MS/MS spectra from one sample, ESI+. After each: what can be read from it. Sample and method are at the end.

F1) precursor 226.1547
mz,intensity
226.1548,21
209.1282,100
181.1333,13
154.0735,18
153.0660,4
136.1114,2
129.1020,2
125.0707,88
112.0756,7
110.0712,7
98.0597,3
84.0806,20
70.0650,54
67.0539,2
Composition C11H20N3O2+; not identified further. Likely class: Carboxylic acids and derivatives. Estimated probability 0.99. It comes off at 364 s. Energy setting: 50.
Peak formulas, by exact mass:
70.0650 C4H8N+
84.0806 C5H10N+
110.0712 C5H8N3+
112.0756 C6H10NO+
125.0707 C6H9N2O+
153.0660 C7H9N2O2+ (loss of C4H11N)
154.0735 C7H10N2O2+•
181.1333 C10H17N2O+ (loss of CH3NO)
209.1282 C11H17N2O2+ (loss of NH3)
226.1548 precursor

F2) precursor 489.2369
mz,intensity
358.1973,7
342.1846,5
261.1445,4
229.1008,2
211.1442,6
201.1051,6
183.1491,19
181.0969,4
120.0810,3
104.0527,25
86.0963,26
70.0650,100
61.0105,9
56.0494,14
Likely formula C21H36N4O7S ([M+H]+, ion C21H37N4O7S+). Likely class: Polypeptides. Estimated probability 0.97. It comes off at 364 s. Energy setting: 50.
Peak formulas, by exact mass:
56.0494 C3H6N+
61.0105 C2H5S+
70.0650 C4H8N+
86.0963 C5H12N+
104.0527 C4H10NS+
183.1491 C10H19N2O+
201.1051 C9H17N2OS+
211.1442 C11H19N2O2+
261.1445 C11H21N2O5+
342.1846 C16H28N3O3S+
358.1973 C16H28N3O6+
Candidates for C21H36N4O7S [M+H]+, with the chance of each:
15% CCC(C)C(NC(=O)C1CCCN1C(=O)C(N)CCSC)C(=O)NC(CCC(=O)O)C(=O)O (in silico)
85% something else

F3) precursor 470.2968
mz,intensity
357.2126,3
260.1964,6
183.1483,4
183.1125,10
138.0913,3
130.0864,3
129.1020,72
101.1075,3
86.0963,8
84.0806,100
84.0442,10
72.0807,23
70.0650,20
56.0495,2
Likely formula C22H39N5O6 ([M+H]+, ion C22H40N5O6+). Estimated probability 0.96. It comes off at 367 s. Energy setting: 50.
Peak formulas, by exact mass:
70.0650 C4H8N+
72.0807 C4H10N+
84.0442 C4H6NO+
84.0806 C5H10N+
86.0963 C5H12N+
129.1020 C6H13N2O+
183.1125 C9H15N2O2+
260.1964 C12H26N3O3+

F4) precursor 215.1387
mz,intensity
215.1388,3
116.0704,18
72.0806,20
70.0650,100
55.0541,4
Likely formula C10H18N2O3 ([M+H]+, ion C10H19N2O3+). Likely class: Carboxylic acids and derivatives. Estimated probability 1.00. It comes off at 366 s. Energy setting: 50.
Peak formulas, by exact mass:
70.0650 C4H8N+
72.0806 C4H10N+
116.0704 C5H10NO2+ (loss of C5H9NO)
215.1388 precursor

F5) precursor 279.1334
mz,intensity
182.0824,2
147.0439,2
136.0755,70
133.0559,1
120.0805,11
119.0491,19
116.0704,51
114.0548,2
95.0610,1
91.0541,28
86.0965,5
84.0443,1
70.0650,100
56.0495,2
[M+H]+, C14H18N2O4, NC(Cc1ccc(O)cc1)C(=O)N1CCCC1C(=O)O, tyrosyl-proline [level 2]. Compound class: Organic acids and derivatives > Carboxylic acids and derivatives. It comes off at 365 s. Energy setting: 50.
Peak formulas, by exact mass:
70.0650 C4H8N+ pyrrolinium (proline/pyrrolidine immonium)
86.0965 C5H12N+
91.0541 C7H7+ benzyl/tropylium
114.0548 C5H8NO2+ (piece *N1CCCC1C(=O)O)
116.0704 C5H10NO2+ (piece *N1CCCC1C(=O)O)
119.0491 C8H7O+
136.0755 C8H10NO+ tyrosine immonium
147.0439 C9H7O2+

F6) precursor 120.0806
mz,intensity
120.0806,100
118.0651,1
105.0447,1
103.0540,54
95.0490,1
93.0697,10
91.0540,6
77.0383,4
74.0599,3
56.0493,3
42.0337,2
Composition C8H10N+; not identified further. Possibly formed in the source. Estimated probability 1.00. It comes off at 367 s. Energy setting: 50.
Peak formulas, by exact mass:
56.0493 C3H6N+ (loss of C5H4)
77.0383 C6H5+ (loss of C2H5N)
91.0540 C7H7+ (loss of CH3N)
93.0697 C7H9+ (loss of HCN)
103.0540 C8H7+ (loss of NH3)
120.0806 precursor

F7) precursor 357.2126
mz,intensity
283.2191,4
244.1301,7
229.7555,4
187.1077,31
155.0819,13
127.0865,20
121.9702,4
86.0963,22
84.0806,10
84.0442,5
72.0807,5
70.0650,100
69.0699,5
Likely formula C16H28N4O5 ([M+H]+, ion C16H29N4O5+). Likely class: Polypeptides. Estimated probability 1.00. It comes off at 365 s. Energy setting: 50.
Peak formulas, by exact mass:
69.0699 C5H9+
70.0650 C4H8N+
72.0807 C4H10N+
84.0442 C4H6NO+
84.0806 C5H10N+
86.0963 C5H12N+
127.0865 C6H11N2O+
155.0819 C7H11N2O2+
187.1077 C8H15N2O3+
Candidates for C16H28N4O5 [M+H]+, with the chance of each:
20% CCC(C)C(N)C(=O)NCC(=O)N1CCCC1C(=O)NC(C)C(=O)O (in silico)
80% something else

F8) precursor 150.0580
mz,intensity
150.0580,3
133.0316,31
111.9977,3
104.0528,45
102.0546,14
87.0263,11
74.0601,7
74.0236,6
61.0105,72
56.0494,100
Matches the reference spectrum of Methionine. Formula C5H11NO2S, ion [M+H]+, structure C(=O)(O)C(N)CCSC. Belongs to Organic acids and derivatives > Carboxylic acids and derivatives. It comes off at 365 s. Energy setting: 50.
Peak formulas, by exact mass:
56.0494 C3H6N+ (loss of C2H6O2S)
61.0105 C2H5S+ (loss of C3H7NO2)
74.0236 C2H4NO2+ (loss of C3H8S)
74.0601 C3H8NO+ (loss of C2H4OS)
87.0263 C4H7S+ (loss of CH5NO2)
102.0546 C4H8NO2+ (loss of CH4S)
104.0528 C4H10NS+ (loss of CH2O2)
133.0316 C5H9O2S+ (loss of NH3)
150.0580 precursor

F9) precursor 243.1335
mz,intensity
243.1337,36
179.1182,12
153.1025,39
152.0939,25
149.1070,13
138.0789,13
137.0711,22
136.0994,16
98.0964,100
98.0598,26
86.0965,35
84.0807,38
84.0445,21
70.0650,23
Composition C11H19N2O4+; not identified further. Estimated probability 0.99. It comes off at 364 s. Energy setting: 50.
Peak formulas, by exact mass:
70.0650 C4H8N+
84.0445 C4H6NO+
84.0807 C5H10N+
86.0965 C5H12N+
98.0598 C5H8NO+
98.0964 C6H12N+
136.0994 C8H12N2+•
137.0711 C7H9N2O+
138.0789 C7H10N2O+•
149.1070 C9H13N2+ (loss of C2H6O4)
152.0939 C8H12N2O+•
153.1025 C8H13N2O+ (loss of C3H6O3)
179.1182 C10H15N2O+ (loss of CH2O2 + H2O)
243.1337 precursor

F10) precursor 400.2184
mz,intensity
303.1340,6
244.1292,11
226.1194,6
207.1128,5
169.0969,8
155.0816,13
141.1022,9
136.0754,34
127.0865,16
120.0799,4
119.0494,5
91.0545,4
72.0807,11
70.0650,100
Likely formula C17H29N5O6 ([M+H]+, ion C17H30N5O6+). Likely class: Polypeptides. Estimated probability 0.97. It comes off at 366 s. Energy setting: 50.
Peak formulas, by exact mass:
70.0650 C4H8N+
72.0807 C4H10N+
119.0494 C8H7O+
127.0865 C6H11N2O+
136.0754 C8H10NO+
141.1022 C7H13N2O+
155.0816 C7H11N2O2+
169.0969 C8H13N2O2+
207.1128 C11H15N2O2+
244.1292 C10H18N3O4+
303.1340 C16H19N2O4+ (loss of CH11N3O2)
Candidates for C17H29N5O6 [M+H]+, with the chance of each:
20% CC(NC(=O)C1CCCN1C(=O)CNC(=O)C(N)C(C)C)C(=O)NCC(=O)O (in silico)
80% something else

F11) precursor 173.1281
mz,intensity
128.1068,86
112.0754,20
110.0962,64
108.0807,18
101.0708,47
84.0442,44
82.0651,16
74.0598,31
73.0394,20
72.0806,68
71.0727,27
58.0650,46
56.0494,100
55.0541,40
Composition C8H17N2O2+; not identified further. Estimated probability 0.99. It comes off at 364 s. Energy setting: 50.
Peak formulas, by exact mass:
55.0541 C4H7+
56.0494 C3H6N+
58.0650 C3H8N+
72.0806 C4H10N+
73.0394 C2H5N2O+
74.0598 C3H8NO+ (loss of C5H9NO)
82.0651 C5H8N+ (loss of C3H9NO2)
84.0442 C4H6NO+ (loss of C4H11NO)
101.0708 C4H9N2O+ (loss of C4H8O)
108.0807 C7H10N+ (loss of CH7NO2)
110.0962 C7H12N+ (loss of CH5NO2)
112.0754 C6H10NO+ (loss of C2H7NO)
128.1068 C7H14NO+ (loss of CH3NO)

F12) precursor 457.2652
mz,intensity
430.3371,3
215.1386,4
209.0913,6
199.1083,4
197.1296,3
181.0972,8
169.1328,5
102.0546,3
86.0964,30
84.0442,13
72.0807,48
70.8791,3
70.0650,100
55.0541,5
Composition C21H37N4O7+; not identified further. Estimated probability 0.98. It comes off at 367 s. Energy setting: 50.
Peak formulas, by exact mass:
55.0541 C4H7+
70.0650 C4H8N+
72.0807 C4H10N+
84.0442 C4H6NO+
86.0964 C5H12N+
169.1328 C9H17N2O+
181.0972 C9H13N2O2+
199.1083 C9H15N2O3+
209.0913 C10H13N2O3+

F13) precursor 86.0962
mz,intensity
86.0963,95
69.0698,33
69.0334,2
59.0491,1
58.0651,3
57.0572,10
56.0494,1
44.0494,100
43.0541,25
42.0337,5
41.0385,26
Composition C5H12N+; not identified further. Estimated probability 1.00. It comes off at 366 s. Energy setting: 50.
Peak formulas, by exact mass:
41.0385 C3H5+ (loss of C2H7N)
42.0337 C2H4N+ (loss of C3H8)
43.0541 C3H7+ (loss of C2H5N)
44.0494 C2H6N+ (loss of C3H6)
69.0698 C5H9+ (loss of NH3)
86.0963 precursor

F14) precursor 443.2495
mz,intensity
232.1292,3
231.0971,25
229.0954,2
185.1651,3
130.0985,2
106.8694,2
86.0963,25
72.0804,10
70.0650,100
Likely formula C20H34N4O7 ([M+H]+, ion C20H35N4O7+). Estimated probability 0.99. It comes off at 366 s. Energy setting: 50.
Peak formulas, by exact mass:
70.0650 C4H8N+
72.0804 C4H10N+
86.0963 C5H12N+
231.0971 C9H15N2O5+
Candidates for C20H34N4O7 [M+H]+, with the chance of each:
8% CCC(C)C(N)C(=O)NC(C(=O)N1CCCC1C(=O)NC(CC(=O)O)C(=O)O)C(C)C (in silico)
3% CCC(C)C(NC(=O)C(N)C(C)C)C(=O)N1CCCC1C(=O)NC(CC(=O)O)C(=O)O (in silico)
89% something else

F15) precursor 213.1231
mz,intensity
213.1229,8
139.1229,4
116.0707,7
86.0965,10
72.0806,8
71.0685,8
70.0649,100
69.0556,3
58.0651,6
Likely formula C10H16N2O3 ([M+H]+, ion C10H17N2O3+). Likely class: Carboxylic acids and derivatives. Estimated probability 0.99. It comes off at 367 s. Energy setting: 50.
Peak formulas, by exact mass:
58.0651 C3H8N+
70.0649 C4H8N+
72.0806 C4H10N+
86.0965 C5H12N+
116.0707 C5H10NO2+ (loss of C5H7NO)
139.1229 C8H15N2+ (loss of C2H2O3)
213.1229 precursor
Candidates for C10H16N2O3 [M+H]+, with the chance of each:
55% Pro-Pro, O=C(O)C1CCCN1C(=O)C1CCCN1
45% something else

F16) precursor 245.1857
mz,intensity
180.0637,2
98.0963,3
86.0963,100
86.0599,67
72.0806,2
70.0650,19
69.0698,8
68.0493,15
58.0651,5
Likely formula C12H24N2O3 ([M+H]+, ion C12H25N2O3+). Likely class: Carboxylic acids and derivatives. Estimated probability 0.96. It comes off at 367 s. Energy setting: 50.
Peak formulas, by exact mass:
58.0651 C3H8N+
68.0493 C4H6N+
69.0698 C5H9+
70.0650 C4H8N+
86.0599 C4H8NO+
86.0963 C5H12N+

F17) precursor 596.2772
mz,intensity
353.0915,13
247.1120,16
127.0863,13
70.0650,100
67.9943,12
Level 4: C30H35F2N7O4 | [M+H]+. It comes off at 366 s. Energy setting: 50.
Peak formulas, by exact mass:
70.0650 C4H8N+
127.0863 C6H11N2O+
353.0915 C17H12FN5O3+•

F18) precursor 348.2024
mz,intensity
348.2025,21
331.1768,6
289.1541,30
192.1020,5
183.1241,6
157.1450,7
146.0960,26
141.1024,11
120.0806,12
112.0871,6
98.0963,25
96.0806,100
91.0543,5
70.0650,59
Composition C17H26N5O3+; not identified further. Likely class: Carboxylic acids and derivatives. Estimated probability 0.93. It comes off at 365 s. Energy setting: 50.
Peak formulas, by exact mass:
70.0650 C4H8N+
91.0543 C7H7+
96.0806 C6H10N+
98.0963 C6H12N+
112.0871 C5H10N3+
120.0806 C8H10N+
141.1024 C7H13N2O+
146.0960 C10H12N+
157.1450 C7H17N4+
183.1241 C8H15N4O+
192.1020 C11H14NO2+
289.1541 C16H21N2O3+ (loss of CH5N3)
331.1768 C17H23N4O3+ (loss of NH3)
348.2025 precursor

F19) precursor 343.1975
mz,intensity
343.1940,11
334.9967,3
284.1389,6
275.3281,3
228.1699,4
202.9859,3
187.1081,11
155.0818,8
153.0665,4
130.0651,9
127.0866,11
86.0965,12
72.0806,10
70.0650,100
Likely formula C15H26N4O5 ([M+H]+, ion C15H27N4O5+). Likely class: Polypeptides. Estimated probability 0.96. It comes off at 367 s. Energy setting: 50.
Peak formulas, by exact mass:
70.0650 C4H8N+
72.0806 C4H10N+
86.0965 C5H12N+
127.0866 C6H11N2O+
130.0651 C9H8N+
153.0665 C7H9N2O2+
155.0818 C7H11N2O2+
187.1081 C8H15N2O3+
343.1940 precursor
Candidates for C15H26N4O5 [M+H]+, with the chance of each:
23% CC(NC(=O)C1CCCN1C(=O)CNC(=O)C(N)C(C)C)C(=O)O (in silico)
77% something else

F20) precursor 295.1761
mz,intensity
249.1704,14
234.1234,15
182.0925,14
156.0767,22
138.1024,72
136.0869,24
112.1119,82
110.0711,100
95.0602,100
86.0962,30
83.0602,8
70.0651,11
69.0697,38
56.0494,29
Likely formula C14H22N4O3 ([M+H]+, ion C14H23N4O3+). Likely class: Carboxylic acids and derivatives. Estimated probability 0.80. It comes off at 367 s. Energy setting: 50.
Peak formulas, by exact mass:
56.0494 C3H6N+
69.0697 C5H9+
70.0651 C4H8N+
83.0602 C4H7N2+
86.0962 C5H12N+
95.0602 C5H7N2+
110.0711 C5H8N3+
112.1119 C7H14N+
136.0869 C7H10N3+
138.1024 C7H12N3+
156.0767 C6H10N3O2+
182.0925 C8H12N3O2+
234.1234 C12H16N3O2+ (loss of C2H7NO)
249.1704 C13H21N4O+ (loss of CH2O2)

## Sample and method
Source: Escherichia coli
Acquired on: Thermo Orbitrap Exploris 240
Run details: strain: clinical isolate; time: 0 h; dose: 4x MIC; material: culture supernatant
Study: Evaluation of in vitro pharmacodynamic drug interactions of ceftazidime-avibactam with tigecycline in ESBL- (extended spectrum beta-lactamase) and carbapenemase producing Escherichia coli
